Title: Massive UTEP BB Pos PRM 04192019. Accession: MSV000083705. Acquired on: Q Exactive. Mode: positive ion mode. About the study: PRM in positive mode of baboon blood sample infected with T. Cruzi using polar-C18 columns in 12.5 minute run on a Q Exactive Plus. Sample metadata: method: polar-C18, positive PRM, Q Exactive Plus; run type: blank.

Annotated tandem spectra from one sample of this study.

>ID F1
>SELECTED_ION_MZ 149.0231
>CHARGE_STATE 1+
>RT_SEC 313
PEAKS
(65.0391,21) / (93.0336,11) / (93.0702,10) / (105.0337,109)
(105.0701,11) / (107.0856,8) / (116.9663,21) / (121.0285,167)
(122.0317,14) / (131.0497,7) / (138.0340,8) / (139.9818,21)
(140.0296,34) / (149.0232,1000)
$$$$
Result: The ion is C8H5O3+.
Fragment ions: 65.0391 = C5H5+ | 93.0336 = C6H5O+ | 105.0337 = C7H5O+ | 121.0285 = C7H5O2+ | 149.0232 = precursor

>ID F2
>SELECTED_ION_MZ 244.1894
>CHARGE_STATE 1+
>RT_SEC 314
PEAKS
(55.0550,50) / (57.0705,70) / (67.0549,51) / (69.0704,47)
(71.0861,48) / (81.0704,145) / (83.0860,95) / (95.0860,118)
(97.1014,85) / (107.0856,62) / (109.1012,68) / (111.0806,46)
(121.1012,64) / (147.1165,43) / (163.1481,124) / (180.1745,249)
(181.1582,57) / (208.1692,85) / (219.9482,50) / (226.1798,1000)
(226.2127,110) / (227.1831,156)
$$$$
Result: Likely formula C13H25NO3 ([M+H]+, ion C13H26NO3+).
Structure candidates for C13H25NO3 [M+H]+, most likely first: 13-amino-13-oxotridecanoic acid, NC(=O)CCCCCCCCCCCC(=O)O (in silico) (21%) | other (79%)
Fragment ions: 55.0550 = C4H7+ | 57.0705 = C4H9+ | 67.0549 = C5H7+ | 69.0704 = C5H9+ | 71.0861 = C5H11+ | 81.0704 = C6H9+ | 83.0860 = C6H11+ | 95.0860 = C7H11+ | 97.1014 = C7H13+ | 107.0856 = C8H11+ | 109.1012 = C8H13+ | 111.0806 = C7H11O+ | 121.1012 = C9H13+ | 147.1165 = C11H15+ | 163.1481 = C12H19+ | 180.1745 = C12H22N+ | 181.1582 = C12H21O+ | 208.1692 = C13H22NO+ | 226.1798 = C13H24NO2+

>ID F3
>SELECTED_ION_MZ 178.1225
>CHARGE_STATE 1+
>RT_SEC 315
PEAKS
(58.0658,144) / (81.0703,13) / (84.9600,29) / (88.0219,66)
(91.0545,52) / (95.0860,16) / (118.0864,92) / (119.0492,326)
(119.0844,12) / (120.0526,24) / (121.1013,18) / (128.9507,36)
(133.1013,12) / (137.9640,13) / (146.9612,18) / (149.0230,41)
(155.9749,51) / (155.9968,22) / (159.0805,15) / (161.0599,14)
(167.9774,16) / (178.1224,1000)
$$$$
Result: Likely formula C11H15NO ([M+H]+, ion C11H16NO+).
Fragment ions: 58.0658 = C3H8N+ | 81.0703 = C6H9+ | 91.0545 = C7H7+ | 95.0860 = C7H11+ | 119.0492 = C8H7O+ | 121.1013 = C9H13+ | 178.1224 = precursor

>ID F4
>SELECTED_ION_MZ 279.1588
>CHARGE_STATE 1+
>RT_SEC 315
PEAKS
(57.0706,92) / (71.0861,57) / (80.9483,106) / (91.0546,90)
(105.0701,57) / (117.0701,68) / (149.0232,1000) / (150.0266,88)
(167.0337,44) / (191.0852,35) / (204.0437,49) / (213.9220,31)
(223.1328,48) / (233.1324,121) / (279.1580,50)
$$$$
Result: Likely formula C16H22O4 ([M+H]+, ion C16H23O4+). Class: Benzene and substituted derivatives.
Structure candidates for C16H22O4 [M+H]+, most likely first: Octyl hydrogen phthalate, CCCCCCCCOC(=O)c1ccccc1C(=O)O (25%) | Diisobutyl phthalate, CC(C)COC(=O)c1ccccc1C(=O)OCC(C)C (7%) | MEHP, CCCCC(CC)COC(=O)c1ccccc1C(=O)O (6%) | other (62%)
Fragment ions: 57.0706 = C4H9+ | 71.0861 = C5H11+ | 91.0546 = C7H7+ | 105.0701 = C8H9+ | 117.0701 = C9H9+ | 149.0232 = C8H5O3+ | 167.0337 = C8H7O4+ | 223.1328 = C13H19O3+ | 279.1580 = precursor

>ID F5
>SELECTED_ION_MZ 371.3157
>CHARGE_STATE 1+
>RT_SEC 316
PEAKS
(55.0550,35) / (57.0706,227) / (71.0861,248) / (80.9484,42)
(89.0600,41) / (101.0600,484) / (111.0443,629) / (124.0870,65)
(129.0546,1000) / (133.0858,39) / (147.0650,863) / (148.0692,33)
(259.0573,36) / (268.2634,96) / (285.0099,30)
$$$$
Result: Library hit: Di(2-ethylhexyl) adipate; C22H42O4; [M+H]+; CCCCC(CC)COC(=O)CCCCC(=O)OCC(CC)CCCC.
Fragment ions: 55.0550 = C4H7+ | 57.0706 = C4H9+ (piece *CCCC) | 71.0861 = C5H11+ | 101.0600 = C5H9O2+ | 111.0443 = C6H7O2+ | 129.0546 = C6H9O3+ | 147.0650 = C6H11O4+

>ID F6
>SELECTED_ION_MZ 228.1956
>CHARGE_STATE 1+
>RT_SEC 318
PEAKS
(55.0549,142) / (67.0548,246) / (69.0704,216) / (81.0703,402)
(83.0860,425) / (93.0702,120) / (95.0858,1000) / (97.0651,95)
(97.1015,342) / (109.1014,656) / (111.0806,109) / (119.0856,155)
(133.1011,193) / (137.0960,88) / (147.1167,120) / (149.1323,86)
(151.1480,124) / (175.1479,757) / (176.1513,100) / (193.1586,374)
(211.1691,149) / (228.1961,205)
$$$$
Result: The ion is C13H26NO2+. Class: Fatty Acyls.
Fragment ions: 55.0549 = C4H7+ | 67.0548 = C5H7+ | 69.0704 = C5H9+ | 81.0703 = C6H9+ | 83.0860 = C6H11+ | 93.0702 = C7H9+ | 95.0858 = C7H11+ | 97.0651 = C6H9O+ | 97.1015 = C7H13+ | 109.1014 = C8H13+ | 111.0806 = C7H11O+ | 119.0856 = C9H11+ | 133.1011 = C10H13+ | 147.1167 = C11H15+ | 149.1323 = C11H17+ | 151.1480 = C11H19+ | 175.1479 = C13H19+ | 193.1586 = C13H21O+ | 211.1691 = C13H23O2+ | 228.1961 = precursor

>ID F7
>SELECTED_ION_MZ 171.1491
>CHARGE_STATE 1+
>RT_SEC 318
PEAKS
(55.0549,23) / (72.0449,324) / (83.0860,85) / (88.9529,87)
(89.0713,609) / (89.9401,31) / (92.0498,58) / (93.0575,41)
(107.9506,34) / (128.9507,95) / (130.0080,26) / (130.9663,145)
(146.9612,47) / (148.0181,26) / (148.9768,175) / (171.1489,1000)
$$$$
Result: The ion is C9H19N2O+.
Structure candidates for C9H18N2O [M+H]+, most likely first: 3-Cyclohexyl-1,1-dimethylurea, CN(C)C(=O)NC1CCCCC1 (18%) | other (82%)
Fragment ions: 72.0449 = C3H6NO+ | 83.0860 = C6H11+ | 89.0713 = C3H9N2O+ | 92.0498 = C6H6N+ | 171.1489 = precursor

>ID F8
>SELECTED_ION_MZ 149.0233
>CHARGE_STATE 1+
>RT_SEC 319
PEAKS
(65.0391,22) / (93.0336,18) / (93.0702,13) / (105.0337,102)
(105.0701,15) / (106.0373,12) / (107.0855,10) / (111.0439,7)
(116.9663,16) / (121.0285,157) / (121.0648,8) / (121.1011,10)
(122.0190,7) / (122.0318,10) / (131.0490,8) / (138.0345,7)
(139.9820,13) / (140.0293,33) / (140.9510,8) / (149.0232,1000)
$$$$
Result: The ion is C8H5O3+.
Fragment ions: 65.0391 = C5H5+ | 93.0336 = C6H5O+ | 105.0337 = C7H5O+ | 121.0285 = C7H5O2+ | 149.0232 = precursor

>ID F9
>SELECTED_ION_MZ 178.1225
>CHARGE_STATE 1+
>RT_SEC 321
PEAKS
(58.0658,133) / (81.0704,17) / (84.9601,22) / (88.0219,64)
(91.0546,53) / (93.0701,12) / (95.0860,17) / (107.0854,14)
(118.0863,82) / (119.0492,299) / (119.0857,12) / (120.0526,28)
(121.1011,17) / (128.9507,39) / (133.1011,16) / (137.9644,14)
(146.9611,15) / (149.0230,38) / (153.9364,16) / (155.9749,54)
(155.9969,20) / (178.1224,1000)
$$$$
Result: Likely formula C11H15NO ([M+H]+, ion C11H16NO+).
Fragment ions: 58.0658 = C3H8N+ | 81.0704 = C6H9+ | 91.0546 = C7H7+ | 95.0860 = C7H11+ | 107.0854 = C8H11+ | 119.0492 = C8H7O+ | 121.1011 = C9H13+ | 133.1011 = C10H13+ | 178.1224 = precursor

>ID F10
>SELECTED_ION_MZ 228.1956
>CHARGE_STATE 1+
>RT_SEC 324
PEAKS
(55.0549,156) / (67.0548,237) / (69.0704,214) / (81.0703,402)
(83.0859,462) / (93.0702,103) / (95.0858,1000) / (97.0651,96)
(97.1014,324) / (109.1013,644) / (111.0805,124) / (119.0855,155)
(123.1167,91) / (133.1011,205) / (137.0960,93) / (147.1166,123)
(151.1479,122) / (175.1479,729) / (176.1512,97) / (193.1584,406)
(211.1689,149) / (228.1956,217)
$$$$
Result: The ion is C13H26NO2+.
Fragment ions: 55.0549 = C4H7+ | 67.0548 = C5H7+ | 69.0704 = C5H9+ | 81.0703 = C6H9+ | 83.0859 = C6H11+ | 93.0702 = C7H9+ | 95.0858 = C7H11+ | 97.0651 = C6H9O+ | 97.1014 = C7H13+ | 109.1013 = C8H13+ | 111.0805 = C7H11O+ | 119.0855 = C9H11+ | 123.1167 = C9H15+ | 133.1011 = C10H13+ | 147.1166 = C11H15+ | 151.1479 = C11H19+ | 175.1479 = C13H19+ | 193.1584 = C13H21O+ | 211.1689 = C13H23O2+ | 228.1956 = precursor

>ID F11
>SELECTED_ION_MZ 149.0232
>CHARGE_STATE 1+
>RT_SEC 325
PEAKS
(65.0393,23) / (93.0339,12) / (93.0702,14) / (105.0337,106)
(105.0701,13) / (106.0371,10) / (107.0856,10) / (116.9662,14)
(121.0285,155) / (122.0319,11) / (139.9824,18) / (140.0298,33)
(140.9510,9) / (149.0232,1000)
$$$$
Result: The ion is C8H5O3+.
Fragment ions: 65.0393 = C5H5+ | 93.0339 = C6H5O+ | 105.0337 = C7H5O+ | 121.0285 = C7H5O2+ | 149.0232 = precursor

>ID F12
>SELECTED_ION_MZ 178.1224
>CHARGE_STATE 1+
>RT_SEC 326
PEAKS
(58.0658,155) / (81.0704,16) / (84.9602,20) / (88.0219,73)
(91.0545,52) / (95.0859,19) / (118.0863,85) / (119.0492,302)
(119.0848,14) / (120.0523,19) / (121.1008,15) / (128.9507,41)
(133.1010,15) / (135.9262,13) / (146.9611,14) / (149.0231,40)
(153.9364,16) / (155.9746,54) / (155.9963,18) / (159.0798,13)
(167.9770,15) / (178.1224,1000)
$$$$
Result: Likely formula C11H15NO ([M+H]+, ion C11H16NO+).
Fragment ions: 58.0658 = C3H8N+ | 81.0704 = C6H9+ | 91.0545 = C7H7+ | 95.0859 = C7H11+ | 119.0492 = C8H7O+ | 119.0848 = C9H11+ | 121.1008 = C9H13+ | 133.1010 = C10H13+ | 178.1224 = precursor

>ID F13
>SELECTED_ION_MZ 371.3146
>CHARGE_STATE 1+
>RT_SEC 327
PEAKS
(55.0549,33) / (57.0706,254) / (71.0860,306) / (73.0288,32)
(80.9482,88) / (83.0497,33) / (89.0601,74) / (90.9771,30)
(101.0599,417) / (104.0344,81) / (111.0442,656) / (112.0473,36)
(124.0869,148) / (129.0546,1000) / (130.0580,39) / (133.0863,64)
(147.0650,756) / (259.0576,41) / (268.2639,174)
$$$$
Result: [M+H]+ of C22H42O4. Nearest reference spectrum Di(2-ethylhexyl) adipate, CCCCC(CC)COC(=O)CCCCC(=O)OCC(CC)CCCC; the fit is partial, so an isomer is as likely. Belongs to Lipids and lipid-like molecules / Fatty Acyls.
Fragment ions: 55.0549 = C4H7+ | 57.0706 = C4H9+ | 71.0860 = C5H11+ | 83.0497 = C5H7O+ | 101.0599 = C5H9O2+ | 111.0442 = C6H7O2+ | 129.0546 = C6H9O3+ | 147.0650 = C6H11O4+

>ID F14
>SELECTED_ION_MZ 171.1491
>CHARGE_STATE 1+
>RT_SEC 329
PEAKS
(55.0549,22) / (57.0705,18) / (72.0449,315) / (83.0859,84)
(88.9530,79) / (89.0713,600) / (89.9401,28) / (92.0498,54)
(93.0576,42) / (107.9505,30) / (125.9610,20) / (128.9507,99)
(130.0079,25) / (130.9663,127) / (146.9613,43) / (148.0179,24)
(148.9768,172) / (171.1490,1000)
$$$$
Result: Likely formula C9H18N2O ([M+H]+, ion C9H19N2O+).
Structure candidates for C9H18N2O [M+H]+, most likely first: 3-Cyclohexyl-1,1-dimethylurea, CN(C)C(=O)NC1CCCCC1 (36%) | other (64%)
Fragment ions: 72.0449 = C3H6NO+ | 83.0859 = C6H11+ | 89.0713 = C3H9N2O+ | 92.0498 = C6H6N+ | 171.1490 = precursor

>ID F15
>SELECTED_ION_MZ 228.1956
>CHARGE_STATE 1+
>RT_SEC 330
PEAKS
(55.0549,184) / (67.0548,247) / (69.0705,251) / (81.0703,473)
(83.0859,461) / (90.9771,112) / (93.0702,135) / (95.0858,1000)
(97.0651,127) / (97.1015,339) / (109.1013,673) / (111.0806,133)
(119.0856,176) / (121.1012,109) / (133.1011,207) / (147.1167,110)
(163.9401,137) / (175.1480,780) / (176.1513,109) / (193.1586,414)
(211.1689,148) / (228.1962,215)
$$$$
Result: The ion is C13H26NO2+. Class: Fatty Acyls.
Fragment ions: 55.0549 = C4H7+ | 67.0548 = C5H7+ | 69.0705 = C5H9+ | 81.0703 = C6H9+ | 83.0859 = C6H11+ | 93.0702 = C7H9+ | 95.0858 = C7H11+ | 97.0651 = C6H9O+ | 97.1015 = C7H13+ | 109.1013 = C8H13+ | 111.0806 = C7H11O+ | 119.0856 = C9H11+ | 121.1012 = C9H13+ | 133.1011 = C10H13+ | 147.1167 = C11H15+ | 175.1480 = C13H19+ | 193.1586 = C13H21O+ | 211.1689 = C13H23O2+ | 228.1962 = precursor

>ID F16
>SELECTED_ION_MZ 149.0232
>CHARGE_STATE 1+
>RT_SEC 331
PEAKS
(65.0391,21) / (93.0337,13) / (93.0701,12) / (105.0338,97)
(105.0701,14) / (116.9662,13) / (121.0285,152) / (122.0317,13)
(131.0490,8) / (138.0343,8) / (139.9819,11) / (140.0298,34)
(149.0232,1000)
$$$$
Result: The ion is C8H5O3+.
Fragment ions: 65.0391 = C5H5+ | 93.0337 = C6H5O+ | 105.0338 = C7H5O+ | 121.0285 = C7H5O2+ | 149.0232 = precursor

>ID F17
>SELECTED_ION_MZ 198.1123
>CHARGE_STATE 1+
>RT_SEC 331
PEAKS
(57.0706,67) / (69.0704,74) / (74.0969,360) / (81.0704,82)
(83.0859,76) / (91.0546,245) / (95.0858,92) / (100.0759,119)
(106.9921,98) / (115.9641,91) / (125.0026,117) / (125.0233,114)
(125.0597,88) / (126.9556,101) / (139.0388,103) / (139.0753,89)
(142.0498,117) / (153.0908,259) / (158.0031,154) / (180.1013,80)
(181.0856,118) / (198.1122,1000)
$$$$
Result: The ion is C10H16NO3+.
Fragment ions: 57.0706 = C4H9+ | 69.0704 = C5H9+ | 74.0969 = C4H12N+ | 81.0704 = C6H9+ | 83.0859 = C6H11+ | 91.0546 = C7H7+ | 95.0858 = C7H11+ | 100.0759 = C5H10NO+ | 125.0233 = C6H5O3+ | 125.0597 = C7H9O2+ | 139.0388 = C7H7O3+ | 139.0753 = C8H11O2+ | 142.0498 = C6H8NO3+ | 153.0908 = C9H13O2+ | 180.1013 = C10H14NO2+ | 181.0856 = C10H13O3+ | 198.1122 = precursor

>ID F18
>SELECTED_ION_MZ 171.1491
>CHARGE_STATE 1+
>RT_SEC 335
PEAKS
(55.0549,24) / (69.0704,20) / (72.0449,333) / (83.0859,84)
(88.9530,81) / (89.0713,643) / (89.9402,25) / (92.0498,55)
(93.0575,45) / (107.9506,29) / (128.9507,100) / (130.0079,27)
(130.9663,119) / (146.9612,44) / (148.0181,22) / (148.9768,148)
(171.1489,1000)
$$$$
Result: Likely formula C9H18N2O ([M+H]+, ion C9H19N2O+).
Structure candidates for C9H18N2O [M+H]+, most likely first: 3-Cyclohexyl-1,1-dimethylurea, CN(C)C(=O)NC1CCCCC1 (36%) | other (64%)
Fragment ions: 72.0449 = C3H6NO+ | 83.0859 = C6H11+ | 89.0713 = C3H9N2O+ | 92.0498 = C6H6N+ | 171.1489 = precursor

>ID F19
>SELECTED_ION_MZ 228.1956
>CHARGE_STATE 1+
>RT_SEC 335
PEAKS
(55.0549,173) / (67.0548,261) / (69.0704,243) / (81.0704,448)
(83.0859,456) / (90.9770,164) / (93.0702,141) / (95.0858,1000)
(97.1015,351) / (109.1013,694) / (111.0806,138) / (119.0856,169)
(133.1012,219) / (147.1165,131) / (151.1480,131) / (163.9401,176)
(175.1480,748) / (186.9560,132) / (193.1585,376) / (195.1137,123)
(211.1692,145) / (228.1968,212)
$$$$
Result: The ion is C13H26NO2+. Class: Fatty Acyls.
Fragment ions: 55.0549 = C4H7+ | 67.0548 = C5H7+ | 69.0704 = C5H9+ | 81.0704 = C6H9+ | 83.0859 = C6H11+ | 93.0702 = C7H9+ | 95.0858 = C7H11+ | 97.1015 = C7H13+ | 109.1013 = C8H13+ | 111.0806 = C7H11O+ | 119.0856 = C9H11+ | 133.1012 = C10H13+ | 147.1165 = C11H15+ | 151.1480 = C11H19+ | 175.1480 = C13H19+ | 193.1585 = C13H21O+ | 211.1692 = C13H23O2+ | 228.1968 = precursor

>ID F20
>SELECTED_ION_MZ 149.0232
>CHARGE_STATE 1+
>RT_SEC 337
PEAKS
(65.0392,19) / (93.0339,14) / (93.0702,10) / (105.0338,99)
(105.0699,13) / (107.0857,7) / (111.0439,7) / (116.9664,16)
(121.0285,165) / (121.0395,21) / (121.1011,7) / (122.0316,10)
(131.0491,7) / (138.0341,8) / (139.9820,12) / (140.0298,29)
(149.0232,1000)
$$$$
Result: The ion is C8H5O3+.
Fragment ions: 65.0392 = C5H5+ | 93.0339 = C6H5O+ | 105.0338 = C7H5O+ | 121.0285 = C7H5O2+ | 149.0232 = precursor

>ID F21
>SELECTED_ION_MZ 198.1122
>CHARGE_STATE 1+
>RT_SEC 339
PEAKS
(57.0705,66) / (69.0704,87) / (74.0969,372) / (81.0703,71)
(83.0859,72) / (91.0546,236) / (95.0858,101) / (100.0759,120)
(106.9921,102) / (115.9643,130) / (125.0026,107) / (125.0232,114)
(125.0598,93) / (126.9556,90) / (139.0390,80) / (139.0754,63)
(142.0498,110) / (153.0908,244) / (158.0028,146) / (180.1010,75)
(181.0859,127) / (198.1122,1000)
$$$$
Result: The ion is C10H16NO3+.
Fragment ions: 57.0705 = C4H9+ | 69.0704 = C5H9+ | 74.0969 = C4H12N+ | 81.0703 = C6H9+ | 83.0859 = C6H11+ | 91.0546 = C7H7+ | 95.0858 = C7H11+ | 100.0759 = C5H10NO+ | 125.0232 = C6H5O3+ | 125.0598 = C7H9O2+ | 139.0390 = C7H7O3+ | 139.0754 = C8H11O2+ | 142.0498 = C6H8NO3+ | 153.0908 = C9H13O2+ | 181.0859 = C10H13O3+ | 198.1122 = precursor

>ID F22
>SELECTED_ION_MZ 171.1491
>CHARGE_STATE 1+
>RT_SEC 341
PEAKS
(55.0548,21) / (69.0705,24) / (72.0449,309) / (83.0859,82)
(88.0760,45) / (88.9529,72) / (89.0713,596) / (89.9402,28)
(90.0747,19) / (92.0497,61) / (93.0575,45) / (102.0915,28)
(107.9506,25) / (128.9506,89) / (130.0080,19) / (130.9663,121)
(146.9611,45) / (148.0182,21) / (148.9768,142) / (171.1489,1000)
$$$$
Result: Likely formula C9H18N2O ([M+H]+, ion C9H19N2O+).
Structure candidates for C9H18N2O [M+H]+, most likely first: 3-Cyclohexyl-1,1-dimethylurea, CN(C)C(=O)NC1CCCCC1 (36%) | other (64%)
Fragment ions: 72.0449 = C3H6NO+ | 83.0859 = C6H11+ | 88.0760 = C4H10NO+ | 89.0713 = C3H9N2O+ | 92.0497 = C6H6N+ | 102.0915 = C5H12NO+ | 171.1489 = precursor

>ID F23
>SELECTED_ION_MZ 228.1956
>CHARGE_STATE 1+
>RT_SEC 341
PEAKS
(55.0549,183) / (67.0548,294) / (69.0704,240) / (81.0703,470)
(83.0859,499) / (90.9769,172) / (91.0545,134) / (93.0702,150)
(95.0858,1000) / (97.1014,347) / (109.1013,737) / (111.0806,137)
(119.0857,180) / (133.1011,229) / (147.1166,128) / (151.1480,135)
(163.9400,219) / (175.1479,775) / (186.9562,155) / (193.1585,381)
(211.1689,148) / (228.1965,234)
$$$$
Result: The ion is C13H26NO2+. Class: Fatty Acyls.
Fragment ions: 55.0549 = C4H7+ | 67.0548 = C5H7+ | 69.0704 = C5H9+ | 81.0703 = C6H9+ | 83.0859 = C6H11+ | 91.0545 = C7H7+ | 93.0702 = C7H9+ | 95.0858 = C7H11+ | 97.1014 = C7H13+ | 109.1013 = C8H13+ | 111.0806 = C7H11O+ | 119.0857 = C9H11+ | 133.1011 = C10H13+ | 147.1166 = C11H15+ | 151.1480 = C11H19+ | 175.1479 = C13H19+ | 193.1585 = C13H21O+ | 211.1689 = C13H23O2+ | 228.1965 = precursor

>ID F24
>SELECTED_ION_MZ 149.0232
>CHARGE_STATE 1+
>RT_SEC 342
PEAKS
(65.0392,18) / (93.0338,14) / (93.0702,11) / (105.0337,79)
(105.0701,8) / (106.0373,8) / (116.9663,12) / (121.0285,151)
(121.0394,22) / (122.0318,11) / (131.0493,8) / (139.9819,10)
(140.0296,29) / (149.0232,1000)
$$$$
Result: The ion is C8H5O3+.
Fragment ions: 65.0392 = C5H5+ | 93.0338 = C6H5O+ | 105.0337 = C7H5O+ | 121.0285 = C7H5O2+ | 149.0232 = precursor

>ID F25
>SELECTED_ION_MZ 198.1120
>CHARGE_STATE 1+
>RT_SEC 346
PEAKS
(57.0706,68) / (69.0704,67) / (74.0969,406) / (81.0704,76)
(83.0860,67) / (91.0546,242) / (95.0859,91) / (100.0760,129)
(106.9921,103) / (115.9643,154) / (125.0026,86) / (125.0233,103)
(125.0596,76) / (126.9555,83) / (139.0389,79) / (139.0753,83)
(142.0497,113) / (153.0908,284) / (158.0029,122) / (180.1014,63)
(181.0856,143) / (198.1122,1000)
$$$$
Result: The ion is C10H16NO3+.
Fragment ions: 57.0706 = C4H9+ | 69.0704 = C5H9+ | 74.0969 = C4H12N+ | 81.0704 = C6H9+ | 83.0860 = C6H11+ | 91.0546 = C7H7+ | 95.0859 = C7H11+ | 100.0760 = C5H10NO+ | 125.0233 = C6H5O3+ | 125.0596 = C7H9O2+ | 139.0389 = C7H7O3+ | 139.0753 = C8H11O2+ | 142.0497 = C6H8NO3+ | 153.0908 = C9H13O2+ | 180.1014 = C10H14NO2+ | 181.0856 = C10H13O3+ | 198.1122 = precursor
